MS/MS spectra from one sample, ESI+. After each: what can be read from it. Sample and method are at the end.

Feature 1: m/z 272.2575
strong (>30%): 254.2473 [C16H32NO+ (H2O lost)] 272.2578 [precursor]
medium (5-30%): 86.0600 [C4H8NO+] 100.0756 [C5H10NO+] 255.2510
Assignment: Ion C16H34NO2+, likely [M+H]+ of C16H33NO2; structure open. Confidence 0.81. Retention time: 5.2 min.
Candidates for C16H33NO2 [M+H]+, with the chance of each: CCCCCCCCCCCCN1CCOC(O)C1 (in silico) (0.11); other (0.89)

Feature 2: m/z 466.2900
strong (>30%): 104.1068 [C5H14NO+] 184.0730 [C5H15NO4P+]
medium (5-30%): 86.0965 [C5H12N+] 466.2910 [precursor]
weak (<5%): 60.0811 [C3H10N+] 124.9997 448.2825 [C22H43NO6P+ (H2O lost)]
Assignment: Level 3: LPC 14:1 | C22H44NO7P | [M+H]+. Retention time: 5.3 min.

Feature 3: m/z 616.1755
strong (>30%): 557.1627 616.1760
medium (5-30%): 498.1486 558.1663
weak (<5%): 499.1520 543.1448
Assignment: No confident match or formula. Retention time: 5.4 min.

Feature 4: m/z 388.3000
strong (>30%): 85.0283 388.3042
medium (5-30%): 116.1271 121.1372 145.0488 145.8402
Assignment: Unassigned. Retention time: 5.4 min.

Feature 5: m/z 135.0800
strong (>30%): 107.0854 [C8H11+ (CO lost)]
medium (5-30%): 91.0540 [C7H7+ (C2H4O lost)] 105.0696 [C8H9+ (CH2O lost)] 108.0885 135.0800 [precursor]
weak (<5%): 79.0542 109.0647
Assignment: The ion is C9H11O+. Likely class: Benzene and substituted derivatives. Confidence 1.00. Retention time: 5.6 min.

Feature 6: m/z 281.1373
strong (>30%): 69.0337 [C4H5O+] 107.0853 [C8H11+] 135.0800 [C9H11O+]
medium (5-30%): 57.0339 [C3H5O+] 61.0287 [C2H5O2+] 82.9448 83.0491 [C5H7O+] 85.0284 [C4H5O2+] 91.0390 [C3H7O3+] 111.0438 [C6H7O2+] 129.0544 [C6H9O3+]
weak (<5%): 95.9205 119.0858 189.9975 265.0909 281.1373 [precursor]
Assignment: The ion is C15H21O5+. Confidence 1.00. Retention time: 5.6 min.
Candidates for C15H22O6 [M+H-H2O]+, with the chance of each: Cc1ccc(C2OC(CO)C(O)C(C(O)CO)O2)cc1C (0.27); Cc1ccc(C2OCC(O)C(C(O)C(O)CO)O2)cc1C (0.09); Cc1ccc(C2OCC(O)C(C(O)C(O)CO)O2)c(C)c1 (0.07); other (0.57)

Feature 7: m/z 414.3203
strong (>30%): 85.0284 [C4H5O2+] 119.0854 [C9H11+] 414.3208 [precursor]
medium (5-30%): 60.0811 [C3H10N+]
weak (<5%): 95.0855
Assignment: Lipid: CAR 16:1;O (C23H43NO5, [M+H]+). Retention time: 5.6 min.

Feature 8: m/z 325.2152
strong (>30%): 325.2155 [precursor]
medium (5-30%): 64.9776 65.0819 67.0543 [C5H7+] 95.0154 95.0856 [C7H11+] 105.0698 [C8H9+] 107.0846 [C8H11+] 121.1015 [C9H13+] 129.0692 [C10H9+] 131.0854 [C10H11+] 155.0856 [C12H11+] 169.1008 [C13H13+] 171.1170 [C13H15+] 181.0993 195.1147 197.1315 [C15H17+] 223.1441 307.2043 [C22H27O+ (H2O lost)]
Assignment: The ion is C22H29O2+. Confidence 0.99. Retention time: 5.7 min.
Candidates, with the chance of each: Iloprost, CC#CCC(C)C(O)C=CC1C(O)CC2CC(=CCCCC(=O)O)CC21 as [M+H-2H2O]+ (0.09); C=C1CC2C3=CC=C4C=CCCC4(C)C3CCC2(C)C1(O)C(C)=O as [M+H]+ (0.05); other (0.86)

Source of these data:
Organism or sample type: Mus musculus
Mass spectrometer: Q Exactive
Preparation in this study: Organ samples extracted and analysed by untargeted LC-MS/MS on a Q Exactive, MS1 scan range m/z 100-1500.
Sample: material: blood; sex: female
Data set: ABX 3D Mouse Plates 22-28
Keywords: 3DMouse
